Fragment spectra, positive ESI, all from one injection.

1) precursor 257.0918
Dominant (40-100%): [239.0813 [C14H11N2O2+ (loss of H2O)]]
Intermediate (10-40%): [109.0525 [C6H7NO+•], 211.0865 [C13H11N2O+ (loss of CH2O2)], 212.0917, 257.0914 [C14H13N2O3+ (precursor)]]
Minor (0-10%): [70.0658, 80.0500, 81.0579, 86.0969, 98.0604, 110.0603 [C6H8NO+], 120.0446, 136.0391, 148.0392, 150.0913, 179.0812, 183.0918, 184.0756, 193.0762, 193.1332, 194.0811, 197.0919, 211.1431, 221.0710 [C14H9N2O+ (loss of 2 H2O)]]
Identity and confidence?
C14H13N2O3+; most likely C14H12N2O3 as [M+H]+. No structure assigned. tR 444 s.

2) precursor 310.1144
Dominant (40-100%): [136.0618 [C5H6N5+], 137.0661]
Minor (0-10%): [70.0658, 84.0449, 96.0449, 97.0287, 108.0445, 120.0809, 122.0601, 123.0442, 126.0551 [C6H8NO2+], 138.0555, 146.0602, 150.0551, 162.0548, 164.0709, 165.0544, 168.0654, 174.0549, 179.1125, 182.0811, 191.0806, 192.0655, 210.0764, 233.0916, 251.1031, 252.0856, 293.1130]
Which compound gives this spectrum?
C12H16N5O5+; most likely C12H15N5O5 as [M+H]+. No structure assigned. Class: Purine nucleosides. tR 445 s.
Possible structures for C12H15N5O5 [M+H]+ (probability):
CC(=O)OCC1OC(n2cnc3c(N)ncnc32)C(O)C1O, p=21%
CC(=O)Nc1ncnc2c1ncn2C1OC(CO)C(O)C1O, p=10%
none of these, p=69%

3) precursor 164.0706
Dominant (40-100%): [120.0809 [C8H10N+ (loss of CO2)]]
Intermediate (10-40%): [107.0607, 121.0761, 149.0709]
Minor (0-10%): [80.0501, 93.0703, 94.0655, 96.0448, 103.0546 [C8H7+ (loss of CH3NO2)], 107.0498, 110.0603, 120.0447 [C7H6NO+ (loss of C2H4O)], 122.0602, 122.0840, 123.0679, 124.0394, 124.0758, 124.0869, 131.0492, 137.0835, 138.0549, 138.0912, 148.0393, 148.0756]
What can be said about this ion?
The ion is C9H10NO2+. tR 451 s.

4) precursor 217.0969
Dominant (40-100%): [217.0977 [C12H13N2O2+ (precursor)]]
Intermediate (10-40%): [70.0658 [C4H8N+], 123.0555 [C6H7N2O+ (loss of C6H6O)], 173.1073 [C11H13N2+ (loss of CO2)], 175.0864 [C10H11N2O+ (loss of C2H2O)], 199.0863 [C12H11N2O+ (loss of H2O)]]
Minor (0-10%): [72.0814, 81.0340 [C5H5O+], 81.0453 [C4H5N2+], 86.0969, 91.0547 [C7H7+], 95.0132 [C5H3O2+], 95.0608 [C5H7N2+], 107.0496 [C7H7O+], 108.0528, 110.0605 [C6H8NO+], 111.0635, 116.0708, 121.0286 [C7H5O2+ (loss of C5H8N2)], 121.0761 [C7H9N2+ (loss of C5H4O2)], 122.0602 [C7H8NO+ (loss of C5H5NO)], 130.0652 [C9H8N+ (loss of C3H5NO2)], 135.0918 [C8H11N2+ (loss of C4H2O2)], 139.0865, 144.0809 [C10H10N+ (loss of C2H3NO2)], 149.0235, 157.0411, 158.0603 [C10H8NO+ (loss of C2H5NO)], 159.0916 [C10H11N2+ (loss of C2H2O2)], 167.0813 [C8H11N2O2+ (loss of C4H2)], 171.0917 [C11H11N2+ (loss of CH2O2)], 172.1119, 176.0697, 187.0858, 189.0549, 189.1019 [C11H13N2O+ (loss of CO)]]
Best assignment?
The ion is C12H13N2O2+. tR 452 s.

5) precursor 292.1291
Dominant (40-100%): [161.0709 [C9H9N2O+], 233.0919 [C12H13N2O3+ (loss of C2H5NO)]]
Intermediate (10-40%): [84.0813 [C5H10N+], 102.0917 [C5H12NO+], 109.0764 [C6H9N2+], 121.0650 [C8H9O+], 123.1170 [C9H15+], 125.0711 [C6H9N2O+], 126.0747, 168.0847, 187.0863 [C11H11N2O+], 191.0815 [C10H11N2O2+], 192.0655 [C10H10NO3+], 193.1386, 202.1067, 215.0814 [C12H11N2O2+ (loss of C2H7NO2)], 229.1336, 251.1021 [C12H15N2O4+ (loss of C2H3N)], 275.1025 [C14H15N2O4+ (loss of NH3)]]
Minor (0-10%): [70.0658 [C4H8N+], 72.0815 [C4H10N+], 81.0704 [C6H9+], 83.0609 [C4H7N2+], 84.0449 [C4H6NO+], 86.0970 [C5H12N+], 133.0760 [C8H9N2+], 145.0496 [C6H9O4+], 164.0705 [C9H10NO2+], 167.0812 [C8H11N2O2+], 174.0542 [C10H8NO2+], 192.0843, 203.0816 [C11H11N2O2+ (loss of C3H7NO2)], 205.0970 [C11H13N2O2+ (loss of C3H5NO2)], 247.1074 [C13H15N2O3+ (loss of CH3NO)], 261.0868 [C13H13N2O4+ (loss of CH5N)], 275.1389]
What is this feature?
Ion formula probably C14H18N3O4+. tR 454 s.

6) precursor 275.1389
Dominant (40-100%): [96.0448 [C5H6NO+], 138.0550 [C7H8NO2+]]
Intermediate (10-40%): [121.0650 [C8H9O+], 275.1403 [C15H19N2O3+ (precursor)]]
Minor (0-10%): [70.0658 [C4H8N+], 72.0814, 84.0814, 86.0970, 91.0546, 95.0607, 110.0604, 120.0809, 136.0757, 137.0711, 138.0911 [C8H12NO+], 146.0600, 146.0836, 149.0209, 149.0709 [C8H9N2O+], 163.0866, 165.1009, 173.0708, 174.0548 [C10H8NO2+], 187.0862, 188.0705, 191.0815 [C10H11N2O2+ (loss of C5H8O)], 211.1236, 215.0810 [C12H11N2O2+ (loss of C3H8O)], 216.0649, 216.0997, 216.1217, 229.0972, 233.0916 [C12H13N2O3+ (loss of C3H6)], 239.1181, 257.0929, 257.1291 [C15H17N2O2+ (loss of H2O)]]
What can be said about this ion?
C15H19N2O3+; most likely C15H18N2O3 as [M+H]+. No structure assigned. tR 454 s.

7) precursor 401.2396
Dominant (40-100%): [70.0658 [C4H8N+], 229.1546 [C11H21N2O3+]]
Intermediate (10-40%): [127.0867 [C6H11N2O+], 155.0815 [C7H11N2O2+], 215.1390 [C10H19N2O3+]]
Minor (0-10%): [72.0813, 74.0607, 83.0608, 84.0449, 84.0812, 86.0969 [C5H12N+], 98.9846, 100.0761 [C5H10NO+], 104.0532, 110.0603, 111.0443, 112.0871, 116.0708 [C5H10NO2+], 126.0552, 142.0865, 143.0903, 145.0971 [C6H13N2O2+], 155.0103, 159.1130, 173.0919, 175.1189, 181.0968, 183.1490, 187.1072, 197.1278, 225.1709, 258.1269, 286.1212, 288.2029, 383.2270, 401.2337]
Identity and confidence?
C18H33N4O6+; most likely C18H32N4O6 as [M+H]+. No structure assigned. tR 457 s.

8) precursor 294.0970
Dominant (40-100%): [121.0282 [C7H5O2+], 203.0571 [C11H9NO3+•], 204.0649 [C11H10NO3+ (loss of C3H6O3)], 246.0753, 252.0858, 294.0961 [C14H16NO6+ (precursor)]]
Intermediate (10-40%): [146.0596 [C9H8NO+], 148.0752 [C9H10NO+], 160.0752 [C10H10NO+], 174.0544 [C10H8NO2+], 175.0623 [C10H9NO2+•], 176.0701 [C10H10NO2+], 188.0700 [C11H10NO2+], 206.0805 [C11H12NO3+ (loss of C3H4O3)], 216.0648, 218.0804, 234.0753]
Minor (0-10%): [81.0338, 96.0445, 103.0543, 118.0649 [C8H8N+], 119.0490, 120.0806 [C8H10N+], 130.0648, 131.0488 [C9H7O+], 132.0805 [C9H10N+], 134.0597 [C8H8NO+], 138.0545, 147.0674, 162.0544 [C9H8NO2+], 178.0857, 222.0754, 235.0593, 245.0674, 248.0909, 276.0856]
Best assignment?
The ion is C14H16NO6+. tR 461 s.

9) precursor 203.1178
Dominant (40-100%): [135.0916 [C8H11N2+ (loss of C4H4O)], 203.1175 [C12H15N2O+ (precursor)]]
Intermediate (10-40%): [185.1072 [C12H13N2+ (loss of H2O)]]
Minor (0-10%): [70.0658, 83.0609, 86.0969, 91.0547, 95.0860, 105.0702 [C8H9+ (loss of C4H6N2O)], 107.0607, 108.0445, 118.0654, 119.0857, 121.0650, 125.0710 [C6H9N2O+ (loss of C6H6)], 130.0652 [C9H8N+ (loss of C3H7NO)], 132.0444 [C8H6NO+ (loss of C4H9N)], 132.1021, 133.0758, 134.0601, 143.1175, 144.0807, 145.0759 [C9H9N2+ (loss of C3H6O)], 146.0600, 146.1174, 147.0551, 147.1166, 157.0752, 158.0599 [C10H8NO+ (loss of C2H7N)], 159.0916, 161.0707 [C9H9N2O+ (loss of C3H6)], 161.1073, 162.0546, 174.0548, 175.0861 [C10H11N2O+ (loss of C2H4)], 185.0721]
What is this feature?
The ion is C12H15N2O+. tR 461 s.

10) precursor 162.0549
Dominant (40-100%): [162.0547 [C9H8NO2+ (precursor)]]
Intermediate (10-40%): [133.0522 [C8H7NO+•], 134.0600 [C8H8NO+ (loss of CO)]]
Minor (0-10%): [79.0548, 104.0497, 105.0576, 106.0654 [C7H8N+ (loss of C2O2)], 120.0558, 150.0548]
What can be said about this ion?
The ion is C9H8NO2+. tR 463 s.

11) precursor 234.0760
Dominant (40-100%): [188.0705 [C11H10NO2+ (loss of CH2O2)], 192.0652 [C10H10NO3+ (loss of C2H2O)], 204.0654 [C11H10NO3+ (loss of CH2O)], 234.0764 [C12H12NO4+ (precursor)]]
Intermediate (10-40%): [90.0554, 104.0709, 118.0653 [C8H8N+], 120.0445 [C7H6NO+], 146.0599 [C9H8NO+ (loss of C3H4O3)], 156.0653, 162.0547 [C9H8NO2+ (loss of C3H4O2)], 174.0548 [C10H8NO2+ (loss of C2H4O2)], 186.0548 [C11H8NO2+ (loss of CH4O2)], 198.1123, 216.0653 [C12H10NO3+ (loss of H2O)], 216.1229]
Minor (0-10%): [81.0704 [C6H9+], 86.0605 [C4H8NO+], 91.0547 [C7H7+], 96.0448 [C5H6NO+], 109.0650 [C7H9O+], 117.0575, 119.0493 [C8H7O+], 132.0809 [C9H10N+], 136.0757 [C8H10NO+ (loss of C4H2O3)], 138.0912, 153.0405, 158.0599 [C10H8NO+ (loss of C2H4O3)], 160.0755 [C10H10NO+ (loss of C2H2O3)], 164.0703 [C9H10NO2+ (loss of C3H2O2)], 174.0892, 175.0388 [C10H7O3+ (loss of C2H5NO)], 175.0618, 176.0704 [C10H10NO2+ (loss of C2H2O2)], 188.1280, 203.0575]
What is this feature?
The ion is C12H12NO4+. tR 474 s.

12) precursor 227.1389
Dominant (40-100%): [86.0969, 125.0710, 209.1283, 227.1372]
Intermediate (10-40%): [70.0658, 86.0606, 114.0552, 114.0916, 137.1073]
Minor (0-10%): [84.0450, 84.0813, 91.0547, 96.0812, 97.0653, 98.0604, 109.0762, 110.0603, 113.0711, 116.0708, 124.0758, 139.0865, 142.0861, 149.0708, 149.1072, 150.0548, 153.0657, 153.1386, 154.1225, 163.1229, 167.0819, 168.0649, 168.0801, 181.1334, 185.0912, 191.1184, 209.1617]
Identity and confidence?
No confident match or formula. tR 478 s.

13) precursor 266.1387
Dominant (40-100%): [107.0495 [C7H7O+], 220.1330 [C13H18NO2+ (loss of CH2O2)]]
Intermediate (10-40%): [134.0601 [C8H8NO+], 146.0601 [C9H8NO+], 153.1022, 163.1116 [C11H15O+], 202.1226 [C13H16NO+ (loss of CH2O2 + H2O)]]
Minor (0-10%): [70.0658 [C4H8N+], 84.0449, 86.0969 [C5H12N+], 98.0968, 108.0559, 110.0603, 119.0494 [C8H7O+], 121.0650 [C8H9O+], 133.0523, 136.0757, 148.0757, 151.0625, 160.0755 [C10H10NO+], 162.0548, 164.0704 [C9H10NO2+], 167.0813, 169.1334, 176.0705 [C10H10NO2+ (loss of C4H10O2)], 178.0856, 188.0698, 192.0654 [C10H10NO3+ (loss of C4H10O)], 204.0649, 206.0805 [C11H12NO3+ (loss of C3H8O)], 207.0925, 224.0918 [C11H14NO4+ (loss of C3H6)], 230.0802, 248.0911, 248.1282 [C14H18NO3+ (loss of H2O)], 249.1021]
What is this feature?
The ion is C14H20NO4+. tR 486 s.

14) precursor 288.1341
Dominant (40-100%): [156.0807 [C11H10N+], 229.0970 [C13H13N2O2+ (loss of C2H5NO)]]
Intermediate (10-40%): [168.0807 [C12H10N+], 183.0916 [C12H11N2+], 215.1177 [C13H15N2O+ (loss of C2H3NO2)]]
Minor (0-10%): [129.0699 [C10H9+], 130.0652, 144.0806 [C10H10N+], 146.0599, 164.1266, 166.0649, 167.0726, 169.0758, 173.1072, 184.0755, 185.1072 [C12H13N2+], 188.0703, 194.0600, 211.0864 [C13H11N2O+ (loss of C2H7NO2)], 212.0703, 225.1021, 246.0879, 271.1074 [C15H15N2O3+ (loss of NH3)], 288.1335 [C15H18N3O3+ (precursor)]]
Best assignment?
The ion is C15H18N3O3+. tR 488 s.

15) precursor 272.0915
Dominant (40-100%): [162.0549 [C9H8NO2+], 163.0628 [C9H9NO2+•], 272.0920 [C15H14NO4+ (precursor)]]
Intermediate (10-40%): [70.0658 [C4H8N+], 86.0970, 110.0604 [C6H8NO+], 114.0916, 128.1071, 134.0601 [C8H8NO+], 135.0679 [C8H9NO+•], 148.0393 [C8H6NO2+], 230.0958]
Minor (0-10%): [72.0815, 91.0547 [C7H7+], 105.0701, 107.0495 [C7H7O+], 109.0287 [C6H5O2+], 111.0443 [C6H7O2+], 120.0810 [C8H10N+], 121.0651 [C8H9O+], 126.0551 [C6H8NO2+], 133.0758, 136.0757 [C8H10NO+], 142.0865, 143.0898, 144.0808 [C10H10N+], 170.0447 [C7H8NO4+], 180.0651 [C9H10NO3+ (loss of C6H4O)], 188.0826, 226.0865 [C14H12NO2+ (loss of CH2O2)], 226.1353, 227.1749, 230.0563, 244.1447, 254.0816 [C15H12NO3+ (loss of H2O)], 254.1238]
What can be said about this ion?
C15H14NO4+; most likely C15H13NO4 as [M+H]+. No structure assigned. tR 491 s.

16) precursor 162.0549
Dominant (40-100%): [134.0600 [C8H8NO+ (loss of CO)], 162.0548 [C9H8NO2+ (precursor)]]
Intermediate (10-40%): [106.0655 [C7H8N+ (loss of C2O2)]]
Minor (0-10%): [79.0548 [C6H7+ (loss of C3HNO2)], 84.0813, 105.0702, 117.0699, 120.0445 [C7H6NO+ (loss of C2H2O)], 120.0556, 120.0809, 133.0522, 133.0647, 134.0958, 144.0807, 145.0050]
Annotation?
The ion is C9H8NO2+. tR 492 s.
Possible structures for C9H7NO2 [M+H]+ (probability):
1-Methylisatin, CN1C(=O)C(=O)c2ccccc21, p=41%
Cn1c2occc2c2ccoc21, p=3%
none of these, p=56%

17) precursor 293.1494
Dominant (40-100%): [121.0650 [C8H9O+], 179.0814 [C9H11N2O2+], 293.1500 [C15H21N2O4+ (precursor)]]
Intermediate (10-40%): [86.0606 [C4H8NO+], 138.0913 [C8H12NO+], 161.0708 [C9H9N2O+], 216.1017 [C13H14NO2+ (loss of C2H7NO2)], 233.1288 [C13H17N2O2+ (loss of C2H4O2)], 234.1124 [C13H16NO3+ (loss of C2H5NO)]]
Minor (0-10%): [84.0813, 93.0703, 97.0288 [C5H5O2+], 108.0447, 110.0603, 126.0552, 128.0707 [C6H10NO2+], 133.0760, 136.0756 [C8H10NO+], 149.0709, 156.0655 [C7H10NO3+], 174.0548 [C10H8NO2+], 177.0661, 178.0736, 191.0816, 192.0655, 193.0972, 194.0812, 205.1334, 216.0683, 219.0754, 233.0923 [C12H13N2O3+ (loss of C3H8O)], 234.0769, 251.1028 [C12H15N2O4+ (loss of C3H6)], 251.1393 [C13H19N2O3+ (loss of C2H2O)], 275.1038, 275.1398 [C15H19N2O3+ (loss of H2O)]]
What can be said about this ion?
C15H21N2O4+; most likely C15H20N2O4 as [M+H]+. No structure assigned. tR 495 s.

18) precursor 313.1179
Dominant (40-100%): [165.0659 [C8H9N2O2+], 313.1174 [C17H17N2O4+ (precursor)]]
Intermediate (10-40%): [103.0546 [C8H7+], 107.0495 [C7H7O+], 131.0493 [C9H7O+], 147.0551 [C8H7N2O+]]
Minor (0-10%): [70.0658 [C4H8N+], 79.0549 [C6H7+], 84.0814 [C5H10N+], 86.0606 [C4H8NO+], 86.0970, 105.0702, 108.0811 [C7H10N+], 120.0810 [C8H10N+], 121.0650 [C8H9O+], 123.0919, 126.0552, 130.0653, 134.0965 [C9H12N+], 135.0916 [C8H11N2+], 138.0550, 146.0600 [C9H8NO+], 148.1120, 163.1230, 169.1336, 191.1543, 193.0883 [C14H11N+•], 222.0920, 240.1025 [C15H14NO2+ (loss of C2H3NO2)], 241.0466, 253.0961, 267.1122, 271.0853, 295.0683, 295.1071, 295.1500]
What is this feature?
C17H17N2O4+; most likely C17H16N2O4 as [M+H]+. No structure assigned. tR 499 s.

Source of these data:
Mass spectrometer: Q Exactive
Medium: YMS
Extract: methanol
Run type: medium control
Dataset: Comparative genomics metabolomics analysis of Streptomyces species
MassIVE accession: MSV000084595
